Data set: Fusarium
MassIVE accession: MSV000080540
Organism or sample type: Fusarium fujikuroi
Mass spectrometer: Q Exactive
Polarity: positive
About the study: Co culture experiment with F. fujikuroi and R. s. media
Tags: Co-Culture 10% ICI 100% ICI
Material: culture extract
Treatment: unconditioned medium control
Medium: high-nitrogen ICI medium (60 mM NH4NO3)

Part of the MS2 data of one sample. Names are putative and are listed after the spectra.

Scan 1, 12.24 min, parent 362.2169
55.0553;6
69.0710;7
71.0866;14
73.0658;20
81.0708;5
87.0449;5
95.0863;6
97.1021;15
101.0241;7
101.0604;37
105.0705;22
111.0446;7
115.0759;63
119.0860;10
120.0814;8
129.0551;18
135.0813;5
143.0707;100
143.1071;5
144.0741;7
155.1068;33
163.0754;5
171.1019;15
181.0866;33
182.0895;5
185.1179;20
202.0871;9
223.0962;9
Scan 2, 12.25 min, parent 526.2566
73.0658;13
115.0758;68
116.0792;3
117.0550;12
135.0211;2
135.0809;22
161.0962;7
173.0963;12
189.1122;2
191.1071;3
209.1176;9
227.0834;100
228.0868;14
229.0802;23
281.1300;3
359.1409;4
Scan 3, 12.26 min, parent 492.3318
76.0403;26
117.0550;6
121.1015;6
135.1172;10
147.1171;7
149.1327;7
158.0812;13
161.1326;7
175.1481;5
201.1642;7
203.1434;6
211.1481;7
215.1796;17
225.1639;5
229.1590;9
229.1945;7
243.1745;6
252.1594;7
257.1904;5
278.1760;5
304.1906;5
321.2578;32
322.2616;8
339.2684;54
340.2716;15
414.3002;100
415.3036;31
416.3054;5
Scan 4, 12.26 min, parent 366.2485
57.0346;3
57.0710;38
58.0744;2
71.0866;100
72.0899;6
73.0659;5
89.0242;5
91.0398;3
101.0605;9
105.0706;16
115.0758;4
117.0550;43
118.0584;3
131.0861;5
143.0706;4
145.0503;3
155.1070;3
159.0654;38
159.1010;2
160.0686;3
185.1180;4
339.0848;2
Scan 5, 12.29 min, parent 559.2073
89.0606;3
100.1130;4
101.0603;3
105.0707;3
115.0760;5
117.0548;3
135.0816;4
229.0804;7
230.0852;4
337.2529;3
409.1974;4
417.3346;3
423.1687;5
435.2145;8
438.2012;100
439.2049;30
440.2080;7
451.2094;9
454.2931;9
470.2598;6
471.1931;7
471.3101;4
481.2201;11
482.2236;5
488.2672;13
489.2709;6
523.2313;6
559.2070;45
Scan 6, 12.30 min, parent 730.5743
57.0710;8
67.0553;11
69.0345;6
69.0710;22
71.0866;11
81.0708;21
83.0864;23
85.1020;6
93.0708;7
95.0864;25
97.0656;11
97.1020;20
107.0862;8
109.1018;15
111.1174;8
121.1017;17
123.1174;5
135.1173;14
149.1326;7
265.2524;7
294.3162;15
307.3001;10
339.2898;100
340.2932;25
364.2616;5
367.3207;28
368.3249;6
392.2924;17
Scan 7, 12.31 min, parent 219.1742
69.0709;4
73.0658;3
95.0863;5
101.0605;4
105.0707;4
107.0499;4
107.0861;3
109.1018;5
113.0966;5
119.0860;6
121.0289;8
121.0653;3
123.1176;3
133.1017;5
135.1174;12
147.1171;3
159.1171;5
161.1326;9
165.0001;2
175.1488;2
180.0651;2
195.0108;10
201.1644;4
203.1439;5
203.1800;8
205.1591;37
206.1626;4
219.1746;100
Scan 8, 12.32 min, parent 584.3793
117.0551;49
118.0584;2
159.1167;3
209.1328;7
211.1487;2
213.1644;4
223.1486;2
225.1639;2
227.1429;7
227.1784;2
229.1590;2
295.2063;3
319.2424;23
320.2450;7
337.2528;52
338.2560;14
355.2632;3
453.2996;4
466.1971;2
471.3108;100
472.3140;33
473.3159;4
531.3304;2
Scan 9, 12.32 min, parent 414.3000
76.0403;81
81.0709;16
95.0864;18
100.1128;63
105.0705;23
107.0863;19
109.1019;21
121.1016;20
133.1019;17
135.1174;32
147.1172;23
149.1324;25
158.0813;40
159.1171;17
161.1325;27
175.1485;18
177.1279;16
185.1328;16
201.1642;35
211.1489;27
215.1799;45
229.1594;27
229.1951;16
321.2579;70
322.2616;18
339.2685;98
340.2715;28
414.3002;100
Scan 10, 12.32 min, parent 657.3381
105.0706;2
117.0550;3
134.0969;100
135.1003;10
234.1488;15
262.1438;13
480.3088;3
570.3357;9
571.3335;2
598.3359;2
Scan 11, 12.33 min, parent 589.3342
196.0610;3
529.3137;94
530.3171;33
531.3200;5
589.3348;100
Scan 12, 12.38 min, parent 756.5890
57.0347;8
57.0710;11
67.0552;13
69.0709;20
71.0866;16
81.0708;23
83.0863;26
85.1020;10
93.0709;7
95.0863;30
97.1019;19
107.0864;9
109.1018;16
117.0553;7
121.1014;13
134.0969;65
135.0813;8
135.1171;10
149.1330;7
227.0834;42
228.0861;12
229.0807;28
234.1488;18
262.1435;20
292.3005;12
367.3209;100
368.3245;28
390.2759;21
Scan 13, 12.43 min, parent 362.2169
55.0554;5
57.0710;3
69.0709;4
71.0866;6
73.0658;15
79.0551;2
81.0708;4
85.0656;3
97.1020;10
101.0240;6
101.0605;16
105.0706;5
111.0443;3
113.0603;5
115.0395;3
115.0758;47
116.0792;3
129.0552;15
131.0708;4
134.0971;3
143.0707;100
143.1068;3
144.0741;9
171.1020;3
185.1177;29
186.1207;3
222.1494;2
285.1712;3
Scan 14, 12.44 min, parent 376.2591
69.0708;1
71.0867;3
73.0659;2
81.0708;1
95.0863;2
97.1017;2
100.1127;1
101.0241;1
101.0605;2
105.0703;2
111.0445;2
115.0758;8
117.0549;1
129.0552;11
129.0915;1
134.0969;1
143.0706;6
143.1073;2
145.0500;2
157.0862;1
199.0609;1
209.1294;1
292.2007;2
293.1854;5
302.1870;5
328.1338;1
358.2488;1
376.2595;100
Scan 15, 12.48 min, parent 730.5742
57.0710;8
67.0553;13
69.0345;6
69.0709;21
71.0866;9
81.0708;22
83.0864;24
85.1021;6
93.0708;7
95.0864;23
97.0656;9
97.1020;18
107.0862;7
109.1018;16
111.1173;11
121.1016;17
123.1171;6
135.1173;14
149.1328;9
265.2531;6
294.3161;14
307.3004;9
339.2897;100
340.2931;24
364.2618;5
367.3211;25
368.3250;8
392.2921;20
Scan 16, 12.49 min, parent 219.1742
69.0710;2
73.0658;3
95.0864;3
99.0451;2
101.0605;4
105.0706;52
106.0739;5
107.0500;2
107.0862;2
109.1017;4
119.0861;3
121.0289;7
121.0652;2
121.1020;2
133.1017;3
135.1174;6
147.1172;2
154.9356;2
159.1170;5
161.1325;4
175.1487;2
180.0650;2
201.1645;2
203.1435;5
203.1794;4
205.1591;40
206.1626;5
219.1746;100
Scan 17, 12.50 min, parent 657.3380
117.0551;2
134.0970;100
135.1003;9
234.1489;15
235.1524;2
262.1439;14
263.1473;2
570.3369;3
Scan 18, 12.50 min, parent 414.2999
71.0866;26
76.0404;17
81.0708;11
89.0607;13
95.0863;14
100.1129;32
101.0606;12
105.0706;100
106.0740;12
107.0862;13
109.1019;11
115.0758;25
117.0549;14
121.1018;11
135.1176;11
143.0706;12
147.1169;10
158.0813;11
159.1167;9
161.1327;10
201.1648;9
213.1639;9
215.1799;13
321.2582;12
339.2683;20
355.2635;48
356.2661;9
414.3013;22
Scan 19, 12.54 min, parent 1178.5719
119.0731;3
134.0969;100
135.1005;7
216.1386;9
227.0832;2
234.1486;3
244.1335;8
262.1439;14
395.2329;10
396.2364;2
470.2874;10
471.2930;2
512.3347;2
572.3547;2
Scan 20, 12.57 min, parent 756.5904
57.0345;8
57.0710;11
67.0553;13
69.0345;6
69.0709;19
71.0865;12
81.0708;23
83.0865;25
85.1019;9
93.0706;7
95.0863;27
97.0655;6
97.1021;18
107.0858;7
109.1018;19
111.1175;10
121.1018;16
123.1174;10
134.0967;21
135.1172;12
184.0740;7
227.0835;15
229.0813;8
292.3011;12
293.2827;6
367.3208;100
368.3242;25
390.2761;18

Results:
1 (362.2169): C17H32NO7+; most likely C17H28O7 as [M+NH4]+. No structure assigned. Confidence 0.90.
Peak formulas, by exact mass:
m/z 185.1179 C10H17O3+ (loss of C7H15NO4)
m/z 181.0866 C10H13O3+ (loss of C7H19NO4)
m/z 171.1019 C9H15O3+ (loss of C8H17NO4)
m/z 163.0754 C10H11O2+ (loss of C7H21NO5)
m/z 155.1068 C9H15O2+
m/z 143.1071 C8H15O2+
m/z 135.0813 C9H11O+
m/z 129.0551 C6H9O3+
m/z 119.0860 C9H11+
m/z 115.0759 C6H11O2+
m/z 111.0446 C6H7O2+
m/z 105.0705 C8H9+
m/z 101.0604 C5H9O2+
m/z 101.0241 C4H5O3+
m/z 97.1021 C7H13+
m/z 95.0863 C7H11+
m/z 87.0449 C4H7O2+
m/z 81.0708 C6H9+
m/z 73.0658 C4H9O+
m/z 71.0866 C5H11+
m/z 69.0710 C5H9+
m/z 55.0553 C4H7+
2 (526.2566): C27H41ClNO7+; most likely C27H37ClO7 as [M+NH4]+. No structure assigned. Class: Benzene and substituted derivatives. Confidence 0.97.
Peak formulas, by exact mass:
m/z 227.0834 C12H16ClO2+
m/z 209.1176 C12H17O3+
m/z 173.0963 C12H13O+
m/z 161.0962 C11H13O+
m/z 135.0809 C9H11O+
m/z 117.0550 C5H9O3+
m/z 115.0758 C6H11O2+
m/z 73.0658 C4H9O+
3 (492.3318): C28H46NO6+; most likely C28H45NO6 as [M+H]+. No structure assigned. Class: Steroids and steroid derivatives. Confidence 0.97.
Peak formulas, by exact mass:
m/z 414.3002 C26H40NO3+ (loss of C2H6O3)
m/z 339.2684 C24H35O+ (loss of C4H11NO5)
m/z 304.1906 C18H26NO3+ (loss of C10H20O3)
m/z 278.1760 C16H24NO3+
m/z 257.1904 C18H25O+
m/z 252.1594 C14H22NO3+
m/z 243.1745 C17H23O+
m/z 229.1590 C16H21O+
m/z 225.1639 C17H21+
m/z 215.1796 C16H23+
m/z 211.1481 C16H19+
m/z 203.1434 C14H19O+
m/z 201.1642 C15H21+
m/z 175.1481 C13H19+
m/z 161.1326 C12H17+
m/z 158.0812 C7H12NO3+
m/z 149.1327 C11H17+
m/z 147.1171 C11H15+
m/z 135.1172 C10H15+
m/z 121.1015 C9H13+
m/z 117.0550 C5H9O3+
m/z 76.0403 C2H6NO2+
4 (366.2485): C17H36NO7+; most likely C17H32O7 as [M+NH4]+. No structure assigned. Confidence 0.91.
Peak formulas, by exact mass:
m/z 159.0654 C7H11O4+
m/z 131.0861 C10H11+
m/z 117.0550 C5H9O3+
m/z 115.0758 C6H11O2+
m/z 105.0706 C8H9+
m/z 101.0605 C5H9O2+
m/z 89.0242 C3H5O3+
m/z 73.0659 C4H9O+
m/z 71.0866 C5H11+
m/z 57.0710 C4H9+
5 (559.2073): No annotation.
6 (730.5743): The ion is C41H81NO7P+. Class: Glycerophospholipids.
Peak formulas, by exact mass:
m/z 392.2924 C20H43NO4P+
m/z 367.3207 C23H43O3+
m/z 364.2616 C18H39NO4P+
m/z 339.2898 C21H39O3+
m/z 307.3001 C21H39O+
m/z 294.3162 C20H40N+
m/z 265.2524 C18H33O+
m/z 149.1326 C11H17+
m/z 135.1173 C10H15+
m/z 123.1174 C9H15+
m/z 121.1017 C9H13+
m/z 111.1174 C8H15+
m/z 109.1018 C8H13+
m/z 107.0862 C8H11+
m/z 97.1020 C7H13+
m/z 97.0656 C6H9O+
m/z 95.0864 C7H11+
m/z 93.0708 C7H9+
m/z 85.1020 C6H13+
m/z 83.0864 C6H11+
m/z 81.0708 C6H9+
m/z 71.0866 C5H11+
m/z 69.0710 C5H9+
m/z 69.0345 C4H5O+
m/z 67.0553 C5H7+
m/z 57.0710 C4H9+
7 (219.1742): The ion is C15H23O+.
Structure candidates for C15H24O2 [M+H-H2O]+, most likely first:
0.12 2,6-di-tert-butyl-4-methoxyphenol, COc1cc(C(C)(C)C)c(O)c(C(C)(C)C)c1
0.10 3,5-Di-tert-butyl-4-hydroxybenzyl alcohol, CC(C)(C)c1cc(CO)cc(C(C)(C)C)c1O
0.78 other
Peak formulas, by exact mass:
m/z 219.1746 C15H23O+ (precursor)
m/z 205.1591 C14H21O+ (loss of CH2)
m/z 203.1439 C14H19O+ (loss of CH4)
m/z 201.1644 C15H21+ (loss of H2O)
m/z 175.1488 C13H19+ (loss of C2H4O)
m/z 161.1326 C12H17+ (loss of C3H6O)
m/z 159.1171 C12H15+ (loss of C3H8O)
m/z 147.1171 C11H15+ (loss of C4H8O)
m/z 135.1174 C10H15+ (loss of C5H8O)
m/z 133.1017 C10H13+ (loss of C5H10O)
m/z 123.1176 C9H15+ (loss of C6H8O)
m/z 121.0653 C8H9O+ (loss of C7H14)
m/z 119.0860 C9H11+ (loss of C6H12O)
m/z 113.0966 C7H13O+ (loss of C8H10)
m/z 109.1018 C8H13+ (loss of C7H10O)
m/z 107.0861 C8H11+ (loss of C7H12O)
m/z 107.0499 C7H7O+ (loss of C8H16)
m/z 105.0707 C8H9+ (loss of C7H14O)
m/z 95.0863 C7H11+ (loss of C8H12O)
m/z 73.0658 C4H9O+ (loss of C11H14)
m/z 69.0709 C5H9+ (loss of C10H14O)
8 (584.3793): C31H54NO9+; most likely C31H50O9 as [M+NH4]+. No structure assigned. Class: Steroids and steroid derivatives.
Peak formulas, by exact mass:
m/z 471.3108 C29H43O5+ (loss of C2H11NO4)
m/z 319.2424 C24H31+
m/z 227.1429 C16H19O+
m/z 209.1328 C16H17+
m/z 117.0551 C5H9O3+
9 (414.3000): The ion is C26H40NO3+. Class: Steroids and steroid derivatives. May be an in-source fragment.
Peak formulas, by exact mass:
m/z 414.3002 C26H40NO3+ (precursor)
m/z 339.2685 C24H35O+ (loss of C2H5NO2)
m/z 321.2579 C24H33+ (loss of C2H7NO3)
m/z 229.1951 C17H25+ (loss of C9H15NO3)
m/z 229.1594 C16H21O+ (loss of C10H19NO2)
m/z 215.1799 C16H23+ (loss of C10H17NO3)
m/z 211.1489 C16H19+
m/z 201.1642 C15H21+
m/z 185.1328 C14H17+
m/z 177.1279 C12H17O+
m/z 175.1485 C13H19+
m/z 161.1325 C12H17+
m/z 159.1171 C12H15+
m/z 158.0813 C7H12NO3+
m/z 149.1324 C11H17+
m/z 147.1172 C11H15+
m/z 135.1174 C10H15+
m/z 133.1019 C10H13+
m/z 121.1016 C9H13+
m/z 109.1019 C8H13+
m/z 107.0863 C8H11+
m/z 105.0705 C8H9+
m/z 100.1128 C6H14N+
m/z 95.0864 C7H11+
m/z 81.0709 C6H9+
m/z 76.0403 C2H6NO2+
10 (657.3381): No annotation.
11 (589.3342): C31H50NaO9+; most likely C31H50O9 as [M+Na]+. No structure assigned. Class: Steroids and steroid derivatives. Confidence 0.95.
Peak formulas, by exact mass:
m/z 589.3348 C31H50NaO9+ (precursor)
m/z 529.3137 C29H46NaO7+ (loss of C2H4O2)
12 (756.5890): C43H83NO7P+; most likely C43H82NO7P as [M+H]+. No structure assigned. Class: Glycerophospholipids.
Peak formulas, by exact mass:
m/z 390.2759 C20H41NO4P+
m/z 367.3209 C23H43O3+
m/z 292.3005 C20H38N+
m/z 262.1435 C15H20NO3+
m/z 234.1488 C14H20NO2+
m/z 227.0834 C11H16O3P+
m/z 149.1330 C11H17+
m/z 135.1171 C10H15+
m/z 135.0813 C9H11O+
m/z 134.0969 C9H12N+
m/z 121.1014 C9H13+
m/z 117.0553 C5H9O3+
m/z 109.1018 C8H13+
m/z 107.0864 C8H11+
m/z 97.1019 C7H13+
m/z 95.0863 C7H11+
m/z 93.0709 C7H9+
m/z 85.1020 C6H13+
m/z 83.0863 C6H11+
m/z 81.0708 C6H9+
m/z 71.0866 C5H11+
m/z 69.0709 C5H9+
m/z 67.0552 C5H7+
13 (362.2169): C17H32NO7+; most likely C17H28O7 as [M+NH4]+. No structure assigned.
Peak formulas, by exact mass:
m/z 185.1177 C10H17O3+ (loss of C7H15NO4)
m/z 131.0708 C6H11O3+
m/z 129.0552 C6H9O3+
m/z 115.0758 C6H11O2+
m/z 113.0603 C6H9O2+
m/z 105.0706 C8H9+
m/z 101.0605 C5H9O2+
m/z 101.0240 C4H5O3+
m/z 97.1020 C7H13+
m/z 73.0658 C4H9O+
m/z 71.0866 C5H11+
m/z 69.0709 C5H9+
14 (376.2591): Best ion formula, uncertain: C21H34N3O3+. Confidence 0.77.
Peak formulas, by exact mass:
m/z 376.2595 C21H34N3O3+ (precursor)
m/z 358.2488 C21H32N3O2+ (loss of H2O)
m/z 302.1870 C17H24N3O2+ (loss of C4H10O)
m/z 293.1854 C16H25N2O3+ (loss of C5H9N)
m/z 209.1294 C11H17N2O2+ (loss of C10H17NO)
m/z 157.0862 C8H13O3+
m/z 143.1073 C8H15O2+
m/z 134.0969 C9H12N+
m/z 129.0915 C7H13O2+
m/z 129.0552 C6H9O3+
m/z 117.0549 C5H9O3+
m/z 115.0758 C6H11O2+
m/z 111.0445 C6H7O2+
m/z 105.0703 C8H9+
m/z 101.0605 C5H9O2+
m/z 101.0241 C4H5O3+
m/z 100.1127 C6H14N+
m/z 97.1017 C7H13+
m/z 95.0863 C7H11+
m/z 81.0708 C6H9+
m/z 73.0659 C4H9O+
m/z 71.0867 C5H11+
m/z 69.0708 C5H9+
15 (730.5742): The ion is C41H81NO7P+. Class: Glycerophospholipids. Confidence 1.00.
Peak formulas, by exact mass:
m/z 392.2921 C20H43NO4P+
m/z 367.3211 C23H43O3+
m/z 364.2618 C18H39NO4P+
m/z 339.2897 C21H39O3+
m/z 307.3004 C21H39O+
m/z 294.3161 C20H40N+
m/z 265.2531 C18H33O+
m/z 149.1328 C11H17+
m/z 135.1173 C10H15+
m/z 123.1171 C9H15+
m/z 121.1016 C9H13+
m/z 111.1173 C8H15+
m/z 109.1018 C8H13+
m/z 107.0862 C8H11+
m/z 97.1020 C7H13+
m/z 97.0656 C6H9O+
m/z 95.0864 C7H11+
m/z 93.0708 C7H9+
m/z 85.1021 C6H13+
m/z 83.0864 C6H11+
m/z 81.0708 C6H9+
m/z 71.0866 C5H11+
m/z 69.0709 C5H9+
m/z 69.0345 C4H5O+
m/z 67.0553 C5H7+
16 (219.1742): The ion is C15H23O+.
Peak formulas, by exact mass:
m/z 219.1746 C15H23O+ (precursor)
m/z 205.1591 C14H21O+ (loss of CH2)
m/z 203.1435 C14H19O+ (loss of CH4)
m/z 201.1645 C15H21+ (loss of H2O)
m/z 161.1325 C12H17+ (loss of C3H6O)
m/z 159.1170 C12H15+ (loss of C3H8O)
m/z 135.1174 C10H15+ (loss of C5H8O)
m/z 133.1017 C10H13+ (loss of C5H10O)
m/z 119.0861 C9H11+ (loss of C6H12O)
m/z 109.1017 C8H13+ (loss of C7H10O)
m/z 107.0500 C7H7O+ (loss of C8H16)
m/z 105.0706 C8H9+ (loss of C7H14O)
m/z 95.0864 C7H11+ (loss of C8H12O)
m/z 73.0658 C4H9O+ (loss of C11H14)
m/z 69.0710 C5H9+ (loss of C10H14O)
17 (657.3380): No annotation.
18 (414.2999): The ion is C26H40NO3+. May be an in-source fragment. Confidence 1.00.
Peak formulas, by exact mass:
m/z 414.3013 C26H40NO3+ (precursor)
m/z 355.2635 C24H35O2+ (loss of C2H5NO)
m/z 339.2683 C24H35O+ (loss of C2H5NO2)
m/z 321.2582 C24H33+ (loss of C2H7NO3)
m/z 215.1799 C16H23+ (loss of C10H17NO3)
m/z 213.1639 C16H21+
m/z 201.1648 C15H21+
m/z 161.1327 C12H17+
m/z 159.1167 C12H15+
m/z 158.0813 C7H12NO3+
m/z 147.1169 C11H15+
m/z 135.1176 C10H15+
m/z 121.1018 C9H13+
m/z 117.0549 C5H9O3+
m/z 115.0758 C6H11O2+
m/z 109.1019 C8H13+
m/z 107.0862 C8H11+
m/z 105.0706 C8H9+
m/z 101.0606 C5H9O2+
m/z 100.1129 C6H14N+
m/z 95.0863 C7H11+
m/z 81.0708 C6H9+
m/z 76.0404 C2H6NO2+
m/z 71.0866 C5H11+
19 (1178.5719): No confident match or formula.
20 (756.5904): C43H83NO7P+; most likely C43H82NO7P as [M+H]+. No structure assigned. Class: Glycerophospholipids. Confidence 0.97.
Peak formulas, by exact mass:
m/z 390.2761 C20H41NO4P+
m/z 367.3208 C23H43O3+
m/z 292.3011 C20H38N+
m/z 227.0835 C11H16O3P+
m/z 184.0740 C5H15NO4P+
m/z 135.1172 C10H15+
m/z 134.0967 C9H12N+
m/z 123.1174 C9H15+
m/z 121.1018 C9H13+
m/z 111.1175 C8H15+
m/z 109.1018 C8H13+
m/z 107.0858 C8H11+
m/z 97.1021 C7H13+
m/z 97.0655 C6H9O+
m/z 95.0863 C7H11+
m/z 93.0706 C7H9+
m/z 85.1019 C6H13+
m/z 83.0865 C6H11+
m/z 81.0708 C6H9+
m/z 71.0865 C5H11+
m/z 69.0709 C5H9+
m/z 69.0345 C4H5O+
m/z 67.0553 C5H7+
m/z 57.0345 C3H5O+
